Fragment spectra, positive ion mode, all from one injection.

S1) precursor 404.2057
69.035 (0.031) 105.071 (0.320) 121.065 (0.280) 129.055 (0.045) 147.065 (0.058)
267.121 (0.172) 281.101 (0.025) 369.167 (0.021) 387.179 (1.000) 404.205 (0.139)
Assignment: Ion C22H30NO6+, likely [M+NH4]+ of C22H26O6; structure open. Confidence 0.99. RT = 0.5 min.
Structure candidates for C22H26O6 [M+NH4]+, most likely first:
Cc1ccc(C2OC3COC(c4ccc(C)cc4)OC3C(C(O)CO)O2)cc1, p=0.47
Cc1cccc(C2OC3COC(c4cccc(C)c4)OC3C(C(O)CO)O2)c1, p=0.06
Cc1ccccc1C1OC2COC(c3ccccc3C)OC2C(C(O)CO)O1, p=0.05
Cc1ccc(C2OCC(C3OC(c4ccc(C)cc4)OC3C(O)CO)O2)cc1, p=0.04
other, p=0.38
Assigned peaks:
121.065 C8H9O+
129.055 C6H9O3+
147.065 C6H11O4+
267.121 C14H19O5+
387.179 C22H27O6+
404.205 C22H30NO6+ (precursor)

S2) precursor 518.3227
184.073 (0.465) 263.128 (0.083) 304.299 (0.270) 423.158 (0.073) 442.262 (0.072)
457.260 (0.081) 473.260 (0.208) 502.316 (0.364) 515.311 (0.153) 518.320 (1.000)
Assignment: [M+H]+ of LPC 18:3, C26H48NO7P (rule-based lipid annotation). RT = 1.0 min.
Assigned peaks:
184.073 C5H15NO4P+
263.128 C15H19O4+
304.299 C21H38N+
457.260 C23H40NO6P+•
518.320 C26H49NO7P+ (precursor)

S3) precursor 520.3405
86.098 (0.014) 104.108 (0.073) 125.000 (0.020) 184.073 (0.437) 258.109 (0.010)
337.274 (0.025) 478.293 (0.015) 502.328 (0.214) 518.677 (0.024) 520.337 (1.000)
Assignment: Lipid: LPC 18:2 (C26H50NO7P, [M+H]+). The chain is known only by its carbons and double bonds. RT = 1.4 min.
Assigned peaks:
125.000 C2H6O4P+
184.073 C5H15NO4P+
337.274 C21H37O3+
502.328 C26H49NO6P+
520.337 C26H51NO7P+ (precursor)

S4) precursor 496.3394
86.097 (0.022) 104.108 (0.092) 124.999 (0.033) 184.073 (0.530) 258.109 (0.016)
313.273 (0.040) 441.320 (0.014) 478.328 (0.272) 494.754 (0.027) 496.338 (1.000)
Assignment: lysophosphatidylcholine; LPC 16:0; C24H50NO7P; [M+H]+. Branching and the place of the chain on the backbone are not determined. RT = 1.6 min.
Assigned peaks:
86.097 C5H12N+
104.108 C5H14NO+
124.999 C2H6O4P+
184.073 C5H15NO4P+
313.273 C19H37O3+
478.328 C24H49NO6P+
496.338 C24H51NO7P+ (precursor)

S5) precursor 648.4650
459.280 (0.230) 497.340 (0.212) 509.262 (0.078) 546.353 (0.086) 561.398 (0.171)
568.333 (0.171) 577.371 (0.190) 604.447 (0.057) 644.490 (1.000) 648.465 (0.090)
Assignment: No confident match or formula. RT = 1.6 min

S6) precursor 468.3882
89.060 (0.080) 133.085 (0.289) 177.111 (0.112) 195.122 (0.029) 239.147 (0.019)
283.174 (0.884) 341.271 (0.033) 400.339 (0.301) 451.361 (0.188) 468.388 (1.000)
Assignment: The ion is C24H54NO7+. Confidence 1.00. RT = 1.7 min.
Assigned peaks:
283.174 C12H27O7+
400.339 C23H46NO4+
451.361 C24H51O7+
468.388 C24H54NO7+ (precursor)

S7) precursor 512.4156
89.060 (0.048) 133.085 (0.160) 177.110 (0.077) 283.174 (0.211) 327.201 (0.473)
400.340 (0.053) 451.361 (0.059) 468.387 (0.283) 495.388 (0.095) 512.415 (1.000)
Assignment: Ion C26H58NO8+, likely [M+NH4]+ of C26H54O8; structure open. Confidence 0.93. RT = 1.7 min.
Structure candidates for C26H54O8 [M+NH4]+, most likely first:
Dodecylheptaglycol, CCCCCCCCCCCCOCCOCCOCCOCCOCCOCCOCCO, p=0.18
CCCCCCCCCCC(C)OCCOCCOCCOCCOCCOCCOCCO (in silico), p=0.07
CCCCCCCC(CCCC)OCCOCCOCCOCCOCCOCCOCCO, p=0.06
other, p=0.69
Assigned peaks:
89.060 C4H9O2+
133.085 C6H13O3+
177.110 C8H17O4+
283.174 C12H27O7+
327.201 C14H31O8+
400.340 C23H46NO4+
451.361 C24H51O7+
495.388 C26H55O8+
512.415 C26H58NO8+ (precursor)

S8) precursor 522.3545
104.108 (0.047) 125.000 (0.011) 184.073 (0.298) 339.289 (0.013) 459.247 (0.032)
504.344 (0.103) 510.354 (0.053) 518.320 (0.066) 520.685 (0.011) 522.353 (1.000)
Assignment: Level 3: LPC 18:1 | C26H52NO7P | [M+H]+. RT = 1.9 min.
Assigned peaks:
104.108 C5H14NO+
184.073 C5H15NO4P+
339.289 C21H39O3+
504.344 C26H51NO6P+
522.353 C26H53NO7P+ (precursor)

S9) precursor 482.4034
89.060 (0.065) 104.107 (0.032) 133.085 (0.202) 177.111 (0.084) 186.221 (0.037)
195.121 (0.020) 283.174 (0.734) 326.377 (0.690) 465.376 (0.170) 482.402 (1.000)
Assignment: The ion is C25H56NO7+. Confidence 0.98. RT = 2.0 min.
Assigned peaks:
186.221 C12H28N+
283.174 C12H27O7+
326.377 C22H48N+
465.376 C25H53O7+
482.402 C25H56NO7+ (precursor)

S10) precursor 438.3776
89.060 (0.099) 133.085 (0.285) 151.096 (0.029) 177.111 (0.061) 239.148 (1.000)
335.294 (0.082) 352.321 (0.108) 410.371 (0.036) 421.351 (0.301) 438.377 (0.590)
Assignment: Ion C23H52NO6+, likely [M+NH4]+ of C23H48O6; structure open. Confidence 0.97. RT = 2.1 min.
Structure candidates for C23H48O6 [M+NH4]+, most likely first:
2-[2-[2-[2-(2-tridecoxyethoxy)ethoxy]ethoxy]ethoxy]ethanol, CCCCCCCCCCCCCOCCOCCOCCOCCOCCO, p=0.20
CCCCCCCCCCCC(C)OCCOCCOCCOCCOCCO (in silico), p=0.08
CC(C)CC(C)CCCC(C)CCOCCOCCOCCOCCOCCO, p=0.03
other, p=0.69
Assigned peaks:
239.148 C10H23O6+
335.294 C22H39O2+
352.321 C22H42NO2+
421.351 C23H49O6+
438.377 C23H52NO6+ (precursor)

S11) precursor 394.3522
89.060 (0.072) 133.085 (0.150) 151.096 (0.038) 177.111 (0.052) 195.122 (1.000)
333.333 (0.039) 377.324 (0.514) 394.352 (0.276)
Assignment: Ion C21H48NO5+, likely [M+NH4]+ of C21H44O5; structure open. Confidence 0.95. RT = 2.3 min.
Structure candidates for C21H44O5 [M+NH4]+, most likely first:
2-[2-[2-(2-tridecoxyethoxy)ethoxy]ethoxy]ethanol, CCCCCCCCCCCCCOCCOCCOCCOCCO, p=0.26
2-[2-[2-[2-(11-methyldodecoxy)ethoxy]ethoxy]ethoxy]ethanol, CC(C)CCCCCCCCCCOCCOCCOCCOCCO, p=0.03
other, p=0.71
Assigned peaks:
195.122 C8H19O5+
377.324 C21H45O5+
394.352 C21H48NO5+ (precursor)

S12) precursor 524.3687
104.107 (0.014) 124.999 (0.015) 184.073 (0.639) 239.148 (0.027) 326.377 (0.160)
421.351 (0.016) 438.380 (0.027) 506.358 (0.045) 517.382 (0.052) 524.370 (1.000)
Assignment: Fragments are those of a lysophosphatidylcholine. Mass fits LPC 18:0, C26H54NO7P, as [M+H]+. Branching and the place of the chain on the backbone are not determined. RT = 2.3 min.
Assigned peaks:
184.073 C5H15NO4P+
326.377 C22H48N+
506.358 C26H53NO6P+
524.370 C26H55NO7P+ (precursor)

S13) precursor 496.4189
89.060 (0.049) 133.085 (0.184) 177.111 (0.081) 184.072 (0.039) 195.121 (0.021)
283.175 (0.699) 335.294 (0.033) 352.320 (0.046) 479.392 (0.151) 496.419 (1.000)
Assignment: Ion C26H58NO7+, likely [M+NH4]+ of C26H54O7; structure open. Confidence 0.99. RT = 2.4 min.
Structure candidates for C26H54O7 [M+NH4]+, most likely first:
3,6,9,12,15,18-Hexaoxadotriacontan-1-ol, CCCCCCCCCCCCCCOCCOCCOCCOCCOCCOCCO, p=0.30
CCCCCCCCCCCCC(C)OCCOCCOCCOCCOCCOCCO (in silico), p=0.07
other, p=0.63
Assigned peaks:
283.175 C12H27O7+
479.392 C26H55O7+
496.419 C26H58NO7+ (precursor)

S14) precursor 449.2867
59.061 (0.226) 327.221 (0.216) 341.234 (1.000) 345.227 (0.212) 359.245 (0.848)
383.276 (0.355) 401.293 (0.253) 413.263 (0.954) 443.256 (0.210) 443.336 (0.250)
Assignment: No annotation. RT = 3.2 min

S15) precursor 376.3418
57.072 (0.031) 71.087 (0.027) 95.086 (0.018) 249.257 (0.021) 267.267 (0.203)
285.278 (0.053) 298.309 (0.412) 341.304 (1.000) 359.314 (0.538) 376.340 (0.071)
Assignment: The ion is C21H46NO4+. Confidence 1.00. RT = 3.7 min.
Assigned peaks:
267.267 C18H35O+
285.278 C18H37O2+
298.309 C19H40NO+
341.304 C21H41O3+
359.314 C21H43O4+
376.340 C21H46NO4+ (precursor)

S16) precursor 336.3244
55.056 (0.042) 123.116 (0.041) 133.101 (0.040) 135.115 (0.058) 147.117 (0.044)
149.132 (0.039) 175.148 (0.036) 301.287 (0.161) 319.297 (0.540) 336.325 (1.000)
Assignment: The ion is C22H42NO+. Confidence 0.93. RT = 3.8 min.
Assigned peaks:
123.116 C9H15+
133.101 C10H13+
135.115 C10H15+
147.117 C11H15+
149.132 C11H17+
175.148 C13H19+
301.287 C22H37+
319.297 C22H39O+
336.325 C22H42NO+ (precursor)

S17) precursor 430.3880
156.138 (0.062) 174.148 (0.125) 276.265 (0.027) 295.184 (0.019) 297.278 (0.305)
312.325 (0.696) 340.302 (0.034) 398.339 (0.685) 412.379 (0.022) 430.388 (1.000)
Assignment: The ion is C25H52NO4+. Confidence 0.98. RT = 4.1 min.
Assigned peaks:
156.138 C9H18NO+
174.148 C9H20NO2+
297.278 C19H37O2+
312.325 C20H42NO+
430.388 C25H52NO4+ (precursor)

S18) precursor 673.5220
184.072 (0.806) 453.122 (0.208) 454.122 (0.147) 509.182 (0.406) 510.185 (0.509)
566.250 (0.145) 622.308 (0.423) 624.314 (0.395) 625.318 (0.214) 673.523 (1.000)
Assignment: Level 3: SM 32:2;O2 | C37H73N2O6P | [M+H]+. Sum composition; the individual chains are not resolved. RT = 4.8 min.
Assigned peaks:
184.072 C5H15NO4P+
673.523 C37H74N2O6P+ (precursor)

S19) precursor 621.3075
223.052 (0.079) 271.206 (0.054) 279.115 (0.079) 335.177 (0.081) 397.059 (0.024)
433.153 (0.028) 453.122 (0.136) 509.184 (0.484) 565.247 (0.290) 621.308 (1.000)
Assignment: Ion C33H51O7P2+, likely [M+H]+ of C33H50O7P2; structure open. Confidence 0.94. RT = 4.9 min.
Structure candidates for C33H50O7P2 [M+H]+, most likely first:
CC(C)(C)c1ccc(OP2OCC3(CO2)COP(=O)(Oc2ccc(C(C)(C)C)cc2C(C)(C)C)OC3)c(C(C)(C)C)c1, p=0.30
CC(C)(C)c1ccc(OP2(=O)OCC3(CO2)COP(=O)(c2ccc(C(C)(C)C)cc2C(C)(C)C)OC3)c(C(C)(C)C)c1 (in silico), p=0.04
other, p=0.66
Assigned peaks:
271.206 C19H27O+
397.059 C17H19O7P2+
433.153 C19H31O7P2+
453.122 C21H27O7P2+
509.184 C25H35O7P2+
565.247 C29H43O7P2+
621.308 C33H51O7P2+ (precursor)

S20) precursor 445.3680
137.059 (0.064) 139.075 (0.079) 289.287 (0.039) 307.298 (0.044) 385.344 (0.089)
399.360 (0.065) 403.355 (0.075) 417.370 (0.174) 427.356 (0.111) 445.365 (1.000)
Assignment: The ion is C29H49O3+. Confidence 0.97. RT = 5.0 min.
Assigned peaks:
137.059 C8H9O2+
139.075 C8H11O2+
289.287 C21H37+
307.298 C21H39O+
385.344 C27H45O+
399.360 C28H47O+
403.355 C27H47O2+
417.370 C28H49O2+
427.356 C29H47O2+
445.365 C29H49O3+ (precursor)

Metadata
Source: Homo sapiens
Material: plasma
Title: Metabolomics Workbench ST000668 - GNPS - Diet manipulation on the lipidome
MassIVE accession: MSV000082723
